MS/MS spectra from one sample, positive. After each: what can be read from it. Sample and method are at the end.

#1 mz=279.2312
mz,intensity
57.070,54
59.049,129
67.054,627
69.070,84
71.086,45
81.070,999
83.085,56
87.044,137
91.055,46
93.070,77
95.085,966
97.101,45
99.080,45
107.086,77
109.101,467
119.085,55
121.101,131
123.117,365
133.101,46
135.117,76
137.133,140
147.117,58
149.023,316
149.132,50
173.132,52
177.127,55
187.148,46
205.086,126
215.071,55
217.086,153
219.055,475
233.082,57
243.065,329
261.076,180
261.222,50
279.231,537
The ion is C18H31O2+. May be an in-source fragment. tR 710 s.
Peak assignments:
- m/z 57.070 C4H9+
- m/z 59.049 C3H7O+
- m/z 67.054 C5H7+
- m/z 69.070 C5H9+
- m/z 71.086 C5H11+
- m/z 81.070 C6H9+
- m/z 83.085 C6H11+
- m/z 87.044 C4H7O2+
- m/z 91.055 C7H7+
- m/z 93.070 C7H9+
- m/z 95.085 C7H11+
- m/z 97.101 C7H13+
- m/z 99.080 C6H11O+
- m/z 107.086 C8H11+
- m/z 109.101 C8H13+
- m/z 119.085 C9H11+
- m/z 121.101 C9H13+
- m/z 123.117 C9H15+
- m/z 133.101 C10H13+
- m/z 135.117 C10H15+
- m/z 137.133 C10H17+
- m/z 147.117 C11H15+
- m/z 149.132 C11H17+
- m/z 177.127 C12H17O+
- m/z 261.222 C18H29O+
- m/z 279.231 C18H31O2+ (precursor)

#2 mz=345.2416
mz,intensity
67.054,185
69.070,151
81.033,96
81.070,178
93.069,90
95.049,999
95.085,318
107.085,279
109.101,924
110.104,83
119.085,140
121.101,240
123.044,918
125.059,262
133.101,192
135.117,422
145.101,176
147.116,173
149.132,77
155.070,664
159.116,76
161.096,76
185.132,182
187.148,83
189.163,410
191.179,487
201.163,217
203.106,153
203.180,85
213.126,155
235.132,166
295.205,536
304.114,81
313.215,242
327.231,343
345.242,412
The ion is C22H33O3+. Class: Prenol lipids. tR 714 s.
Peak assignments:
- m/z 67.054 C5H7+
- m/z 69.070 C5H9+
- m/z 81.033 C5H5O+
- m/z 81.070 C6H9+
- m/z 93.069 C7H9+
- m/z 95.049 C6H7O+
- m/z 95.085 C7H11+
- m/z 107.085 C8H11+
- m/z 109.101 C8H13+
- m/z 119.085 C9H11+
- m/z 121.101 C9H13+
- m/z 123.044 C7H7O2+
- m/z 125.059 C7H9O2+
- m/z 133.101 C10H13+
- m/z 135.117 C10H15+
- m/z 145.101 C11H13+
- m/z 147.116 C11H15+
- m/z 149.132 C11H17+
- m/z 155.070 C8H11O3+
- m/z 159.116 C12H15+
- m/z 161.096 C11H13O+
- m/z 185.132 C14H17+
- m/z 187.148 C14H19+
- m/z 189.163 C14H21+
- m/z 191.179 C14H23+
- m/z 201.163 C15H21+
- m/z 203.106 C13H15O2+
- m/z 203.180 C15H23+
- m/z 213.126 C15H17O+
- m/z 235.132 C14H19O3+
- m/z 295.205 C21H27O+
- m/z 313.215 C21H29O2+
- m/z 327.231 C22H31O2+
- m/z 345.242 C22H33O3+ (precursor)

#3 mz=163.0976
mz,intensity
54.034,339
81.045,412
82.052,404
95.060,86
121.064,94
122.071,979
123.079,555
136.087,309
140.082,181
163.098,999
The ion is C8H11N4+. tR 709 s.
Peak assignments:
- m/z 54.034 C3H4N+
- m/z 81.045 C4H5N2+
- m/z 95.060 C5H7N2+
- m/z 122.071 C6H8N3+
- m/z 123.079 C6H9N3+•
- m/z 136.087 C7H10N3+
- m/z 163.098 C8H11N4+ (precursor)

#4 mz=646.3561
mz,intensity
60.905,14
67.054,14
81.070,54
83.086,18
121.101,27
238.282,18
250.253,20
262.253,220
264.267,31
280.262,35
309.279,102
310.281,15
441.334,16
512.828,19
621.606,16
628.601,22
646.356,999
Ion C31H53KN5O7+, likely [M+K]+ of C31H53N5O7; structure open. Class: Peptidomimetics. Another ion of the same compound would help confirm this. tR 710 s.
Peak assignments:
- m/z 67.054 C5H7+
- m/z 81.070 C6H9+
- m/z 83.086 C6H11+
- m/z 121.101 C9H13+
- m/z 250.253 C17H32N+
- m/z 262.253 C18H32N+
- m/z 280.262 C18H34NO+
- m/z 309.279 C20H37O2+
- m/z 646.356 C31H53KN5O7+ (precursor)

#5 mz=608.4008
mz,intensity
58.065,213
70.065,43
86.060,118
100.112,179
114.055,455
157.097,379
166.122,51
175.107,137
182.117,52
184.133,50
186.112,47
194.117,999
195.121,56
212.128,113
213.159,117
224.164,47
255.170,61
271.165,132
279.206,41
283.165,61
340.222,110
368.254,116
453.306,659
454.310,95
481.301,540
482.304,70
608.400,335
Ion C31H54N5O7+, likely [M+H]+ of C31H53N5O7; structure open. Class: Peptidomimetics. tR 717 s.
Possible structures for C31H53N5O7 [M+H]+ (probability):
- CCC(C)C1NC(=O)C2CCCN2C(=O)C(C(C)CC)OC(=O)CCNC(=O)C(C)N(C)C(=O)C(C(C)CC)N(C)C1=O: 7%
- CCC(C)C1N=C(O)C2CCCN2C(=O)C(CC(C)C)OC(=O)CCN=C(O)C(C)N(C)C(=O)C(C(C)CC)N(C)C1=O: 6%
- something else: 87%
Peak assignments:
- m/z 58.065 C3H8N+
- m/z 70.065 C4H8N+
- m/z 86.060 C4H8NO+
- m/z 100.112 C6H14N+
- m/z 114.055 C5H8NO2+
- m/z 157.097 C7H13N2O2+
- m/z 166.122 C10H16NO+
- m/z 175.107 C7H15N2O3+
- m/z 182.117 C10H16NO2+
- m/z 184.133 C10H18NO2+
- m/z 186.112 C9H16NO3+
- m/z 194.117 C11H16NO2+
- m/z 212.128 C11H18NO3+
- m/z 213.159 C11H21N2O2+
- m/z 224.164 C13H22NO2+
- m/z 255.170 C13H23N2O3+
- m/z 271.165 C13H23N2O4+
- m/z 279.206 C16H27N2O2+
- m/z 283.165 C14H23N2O4+
- m/z 340.222 C17H30N3O4+
- m/z 368.254 C19H34N3O4+
- m/z 453.306 C23H41N4O5+
- m/z 481.301 C24H41N4O6+
- m/z 608.400 C31H54N5O7+ (precursor)

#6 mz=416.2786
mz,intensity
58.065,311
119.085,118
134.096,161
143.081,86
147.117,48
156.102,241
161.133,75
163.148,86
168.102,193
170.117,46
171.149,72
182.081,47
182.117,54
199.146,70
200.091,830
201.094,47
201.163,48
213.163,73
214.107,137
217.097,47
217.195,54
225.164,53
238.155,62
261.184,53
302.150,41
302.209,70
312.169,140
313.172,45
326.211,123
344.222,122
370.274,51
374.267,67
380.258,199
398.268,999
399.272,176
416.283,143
Ion C25H38NO4+, likely [M+H]+ of C25H37NO4; structure open. tR 714 s.
Possible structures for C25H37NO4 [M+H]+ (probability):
- CC1CC(C)C2C(C=CC(C3(C)OC3C)C2C(=O)C2=C(O)C(C(C)C)N(C)C2=O)C1: 30%
- something else: 70%
Peak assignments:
- m/z 58.065 C3H8N+
- m/z 119.085 C9H11+
- m/z 134.096 C9H12N+
- m/z 147.117 C11H15+
- m/z 156.102 C8H14NO2+
- m/z 161.133 C12H17+
- m/z 163.148 C12H19+
- m/z 168.102 C9H14NO2+
- m/z 170.117 C9H16NO2+
- m/z 182.081 C9H12NO3+
- m/z 182.117 C10H16NO2+
- m/z 200.091 C9H14NO4+
- m/z 201.163 C15H21+
- m/z 213.163 C16H21+
- m/z 214.107 C10H16NO4+
- m/z 217.195 C16H25+
- m/z 225.164 C17H21+
- m/z 261.184 C17H25O2+
- m/z 326.211 C21H28NO2+
- m/z 344.222 C21H30NO3+
- m/z 370.274 C24H36NO2+
- m/z 374.267 C23H36NO3+
- m/z 380.258 C25H34NO2+
- m/z 398.268 C25H36NO3+
- m/z 416.283 C25H38NO4+ (precursor)

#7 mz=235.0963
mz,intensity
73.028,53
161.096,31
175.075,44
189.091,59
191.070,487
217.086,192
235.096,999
The ion is C13H15O4+. tR 717 s.
Peak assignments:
- m/z 73.028 C3H5O2+
- m/z 161.096 C11H13O+
- m/z 175.075 C11H11O2+
- m/z 189.091 C12H13O2+
- m/z 191.070 C11H11O3+
- m/z 217.086 C13H13O3+
- m/z 235.096 C13H15O4+ (precursor)

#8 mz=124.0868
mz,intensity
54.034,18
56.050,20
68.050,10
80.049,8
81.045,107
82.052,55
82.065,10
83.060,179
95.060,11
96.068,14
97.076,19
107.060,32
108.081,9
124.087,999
The ion is C6H10N3+. tR 713 s.
Peak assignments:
- m/z 54.034 C3H4N+
- m/z 56.050 C3H6N+
- m/z 68.050 C4H6N+
- m/z 80.049 C5H6N+
- m/z 81.045 C4H5N2+
- m/z 82.065 C5H8N+
- m/z 83.060 C4H7N2+
- m/z 95.060 C5H7N2+
- m/z 97.076 C5H9N2+
- m/z 107.060 C6H7N2+
- m/z 124.087 C6H10N3+ (precursor)

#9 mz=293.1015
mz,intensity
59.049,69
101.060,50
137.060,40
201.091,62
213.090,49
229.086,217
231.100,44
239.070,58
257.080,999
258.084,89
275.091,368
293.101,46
Level 3: C15H16O6 | [M+H]+ | Altenuene or isomer | COc1cc(O)c2c(c1)C1=CC(O)C(O)CC1(C)OC2=O. Compound class: Benzopyrans. tR 718 s.
Peak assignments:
- m/z 213.090 C14H13O2+
- m/z 229.086 C14H13O3+
- m/z 231.100 C14H15O3+
- m/z 239.070 C15H11O3+
- m/z 257.080 C15H13O4+
- m/z 275.091 C15H15O5+
- m/z 293.101 C15H17O6+ (precursor)

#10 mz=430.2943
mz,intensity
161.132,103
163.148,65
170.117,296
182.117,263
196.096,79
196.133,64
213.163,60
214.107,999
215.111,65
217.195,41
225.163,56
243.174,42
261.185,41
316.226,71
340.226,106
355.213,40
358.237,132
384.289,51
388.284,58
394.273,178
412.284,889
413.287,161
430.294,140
Level 2: C26H39NO4 | [M+H]+ | CCC(C)c1c(O)c(C(=O)C2C3C(C)CC(C)CC3C=CC2C2(C)OC2C)c(O)n1C. tR 713 s.
Peak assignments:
- m/z 161.132 C12H17+
- m/z 163.148 C12H19+
- m/z 170.117 C9H16NO2+
- m/z 182.117 C10H16NO2+
- m/z 196.096 C10H14NO3+
- m/z 196.133 C11H18NO2+
- m/z 213.163 C16H21+
- m/z 214.107 C10H16NO4+
- m/z 217.195 C16H25+
- m/z 225.163 C17H21+
- m/z 243.174 C17H23O+
- m/z 261.185 C17H25O2+
- m/z 316.226 C20H30NO2+
- m/z 340.226 C22H30NO2+
- m/z 358.237 C22H32NO3+
- m/z 384.289 C25H38NO2+
- m/z 388.284 C24H38NO3+
- m/z 394.273 C26H36NO2+
- m/z 412.284 C26H38NO3+
- m/z 430.294 C26H40NO4+ (precursor)

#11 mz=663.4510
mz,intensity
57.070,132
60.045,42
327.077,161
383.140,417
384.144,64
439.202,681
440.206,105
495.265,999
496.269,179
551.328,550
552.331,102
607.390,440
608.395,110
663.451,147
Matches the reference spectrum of Tris(2,4-di-tert-butylphenyl)phosphate. Formula C42H63O4P, ion [M+H]+, structure CC(C)(C)c1ccc(OP(=O)(Oc2ccc(C(C)(C)C)cc2C(C)(C)C)Oc2ccc(C(C)(C)C)cc2C(C)(C)C)c(C(C)(C)C)c1. Compound class: Organic phosphoric acids and derivatives. tR 712 s.
Peak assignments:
- m/z 327.077 C18H16O4P+
- m/z 383.140 C22H24O4P+
- m/z 439.202 C26H32O4P+
- m/z 495.265 C30H40O4P+
- m/z 551.328 C34H48O4P+
- m/z 607.390 C38H56O4P+
- m/z 663.451 C42H64O4P+ (precursor)

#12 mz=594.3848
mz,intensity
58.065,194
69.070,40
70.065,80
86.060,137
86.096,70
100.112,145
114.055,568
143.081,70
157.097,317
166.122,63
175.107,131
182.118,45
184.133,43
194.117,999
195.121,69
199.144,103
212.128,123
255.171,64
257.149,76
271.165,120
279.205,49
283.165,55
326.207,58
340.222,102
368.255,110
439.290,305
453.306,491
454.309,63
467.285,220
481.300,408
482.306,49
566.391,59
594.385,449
Ion C30H52N5O7+, likely [M+H]+ of C30H51N5O7; structure open. Class: Peptidomimetics. tR 711 s.
Possible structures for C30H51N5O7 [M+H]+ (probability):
- Destruxin B, CCC(C)C1N=C(O)C2CCCN2C(=O)C(CC(C)C)OC(=O)CCN=C(O)C(C)N(C)C(=O)C(C(C)C)N(C)C1=O: 10%
- Bursaphelocide-B, CCC(C)C1N=C(O)C2CCCN2C(=O)C(C(C)CC)OC(=O)CCN=C(O)C(C)N(C)C(=O)C(C(C)C)N(C)C1=O: 5%
- something else: 85%
Peak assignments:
- m/z 58.065 C3H8N+
- m/z 69.070 C5H9+
- m/z 70.065 C4H8N+
- m/z 86.060 C4H8NO+
- m/z 86.096 C5H12N+
- m/z 100.112 C6H14N+
- m/z 114.055 C5H8NO2+
- m/z 143.081 C6H11N2O2+
- m/z 157.097 C7H13N2O2+
- m/z 166.122 C10H16NO+
- m/z 175.107 C7H15N2O3+
- m/z 182.118 C10H16NO2+
- m/z 184.133 C10H18NO2+
- m/z 194.117 C11H16NO2+
- m/z 199.144 C10H19N2O2+
- m/z 212.128 C11H18NO3+
- m/z 255.171 C13H23N2O3+
- m/z 257.149 C12H21N2O4+
- m/z 271.165 C13H23N2O4+
- m/z 279.205 C16H27N2O2+
- m/z 283.165 C14H23N2O4+
- m/z 326.207 C16H28N3O4+
- m/z 340.222 C17H30N3O4+
- m/z 439.290 C22H39N4O5+
- m/z 453.306 C23H41N4O5+
- m/z 467.285 C23H39N4O6+
- m/z 481.300 C24H41N4O6+
- m/z 566.391 C29H52N5O6+
- m/z 594.385 C30H52N5O7+ (precursor)

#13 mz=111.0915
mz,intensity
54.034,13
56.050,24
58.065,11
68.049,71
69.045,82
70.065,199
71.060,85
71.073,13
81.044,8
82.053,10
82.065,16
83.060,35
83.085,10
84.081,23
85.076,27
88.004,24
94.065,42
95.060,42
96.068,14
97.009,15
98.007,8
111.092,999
The ion is C6H11N2+. tR 709 s.
Peak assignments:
- m/z 54.034 C3H4N+
- m/z 56.050 C3H6N+
- m/z 58.065 C3H8N+
- m/z 68.049 C4H6N+
- m/z 69.045 C3H5N2+
- m/z 70.065 C4H8N+
- m/z 71.060 C3H7N2+
- m/z 81.044 C4H5N2+
- m/z 82.065 C5H8N+
- m/z 83.060 C4H7N2+
- m/z 84.081 C5H10N+
- m/z 85.076 C4H9N2+
- m/z 94.065 C6H8N+
- m/z 95.060 C5H7N2+
- m/z 111.092 C6H11N2+ (precursor)

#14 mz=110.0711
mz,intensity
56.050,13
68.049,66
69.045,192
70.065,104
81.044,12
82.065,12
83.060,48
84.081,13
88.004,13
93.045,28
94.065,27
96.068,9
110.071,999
The ion is C5H8N3+. tR 715 s.
Peak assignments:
- m/z 56.050 C3H6N+
- m/z 68.049 C4H6N+
- m/z 69.045 C3H5N2+
- m/z 70.065 C4H8N+
- m/z 81.044 C4H5N2+
- m/z 83.060 C4H7N2+
- m/z 93.045 C5H5N2+
- m/z 110.071 C5H8N3+ (precursor)

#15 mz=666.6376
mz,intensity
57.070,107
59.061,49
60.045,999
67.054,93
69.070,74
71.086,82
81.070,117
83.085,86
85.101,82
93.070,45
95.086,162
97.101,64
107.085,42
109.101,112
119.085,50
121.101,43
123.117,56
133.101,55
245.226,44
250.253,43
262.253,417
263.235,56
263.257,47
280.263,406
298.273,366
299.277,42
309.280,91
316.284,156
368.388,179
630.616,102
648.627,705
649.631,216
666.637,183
The ion is C42H84NO4+. Class: Sphingolipids. tR 712 s.
Peak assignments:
- m/z 57.070 C4H9+
- m/z 60.045 C2H6NO+
- m/z 67.054 C5H7+
- m/z 69.070 C5H9+
- m/z 71.086 C5H11+
- m/z 81.070 C6H9+
- m/z 83.085 C6H11+
- m/z 85.101 C6H13+
- m/z 93.070 C7H9+
- m/z 95.086 C7H11+
- m/z 97.101 C7H13+
- m/z 107.085 C8H11+
- m/z 109.101 C8H13+
- m/z 119.085 C9H11+
- m/z 121.101 C9H13+
- m/z 123.117 C9H15+
- m/z 133.101 C10H13+
- m/z 245.226 C18H29+
- m/z 250.253 C17H32N+
- m/z 262.253 C18H32N+
- m/z 280.263 C18H34NO+
- m/z 298.273 C18H36NO2+
- m/z 316.284 C18H38NO3+
- m/z 368.388 C24H50NO+
- m/z 630.616 C42H80NO2+
- m/z 648.627 C42H82NO3+
- m/z 666.637 C42H84NO4+ (precursor)

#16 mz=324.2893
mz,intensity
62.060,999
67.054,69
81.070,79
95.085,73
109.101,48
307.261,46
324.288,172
Lipid NAE 18:2 (C20H37NO2, [M+H]+); chains and positions are not fixed. tR 712 s.
Peak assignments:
- m/z 62.060 C2H8NO+
- m/z 67.054 C5H7+
- m/z 81.070 C6H9+
- m/z 95.085 C7H11+
- m/z 109.101 C8H13+
- m/z 324.288 C20H38NO2+ (precursor)

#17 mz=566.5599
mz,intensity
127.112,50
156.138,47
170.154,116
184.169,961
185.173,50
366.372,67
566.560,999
Ion C35H72N3O2+, likely [M+H]+ of C35H71N3O2; structure open. Class: Fatty Acyls. tR 712 s.
Possible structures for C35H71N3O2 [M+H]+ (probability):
- CCCCCCCCCCCCCCCCCCCC(=O)NCCCCNCCCNC(=O)CCCCCCC (in silico): 14%
- something else: 86%
Peak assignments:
- m/z 127.112 C8H15O+
- m/z 156.138 C9H18NO+
- m/z 170.154 C10H20NO+
- m/z 184.169 C11H22NO+
- m/z 366.372 C24H48NO+
- m/z 566.560 C35H72N3O2+ (precursor)

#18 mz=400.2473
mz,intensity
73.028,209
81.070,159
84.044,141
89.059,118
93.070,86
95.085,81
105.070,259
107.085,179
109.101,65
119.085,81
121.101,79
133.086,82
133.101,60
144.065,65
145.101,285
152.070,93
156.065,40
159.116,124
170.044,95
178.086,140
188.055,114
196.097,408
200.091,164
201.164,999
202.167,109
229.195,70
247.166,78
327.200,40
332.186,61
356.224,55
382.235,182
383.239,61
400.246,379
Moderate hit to Altersetin, CC=CC=CC1C=CC2CC(C)CCC2C1(C)C(O)=C1C(=O)C(C(C)O)N=C1O; C24H33NO4 as [M+H]+. The formula is firmer than the structure. Could also be CC=CC=CC1C=CC2CC(C)CCC2C1(C)C(=O)c1c(O)[nH]c(C(C)O)c1O. Belongs to Organoheterocyclic compounds > Pyrrolines. tR 710 s.
Peak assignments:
- m/z 81.070 C6H9+
- m/z 84.044 C4H6NO+
- m/z 93.070 C7H9+
- m/z 95.085 C7H11+
- m/z 105.070 C8H9+
- m/z 107.085 C8H11+
- m/z 109.101 C8H13+
- m/z 119.085 C9H11+
- m/z 121.101 C9H13+
- m/z 133.101 C10H13+
- m/z 145.101 C11H13+
- m/z 152.070 C8H10NO2+
- m/z 156.065 C7H10NO3+
- m/z 159.116 C12H15+
- m/z 170.044 C7H8NO4+
- m/z 178.086 C10H12NO2+
- m/z 196.097 C10H14NO3+
- m/z 201.164 C15H21+
- m/z 332.186 C19H26NO4+
- m/z 400.246 C24H34NO4+ (precursor)

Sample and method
Species: Alternaria
MS platform: Q Exactive
Study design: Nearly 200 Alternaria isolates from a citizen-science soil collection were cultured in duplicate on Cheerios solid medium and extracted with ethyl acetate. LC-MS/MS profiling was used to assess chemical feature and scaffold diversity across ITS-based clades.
Time: 3 weeks
Extract: ethyl acetate
Material: fungal culture extract
Method: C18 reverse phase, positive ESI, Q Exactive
Data set: Chemical and Genetic Fungal Diversity
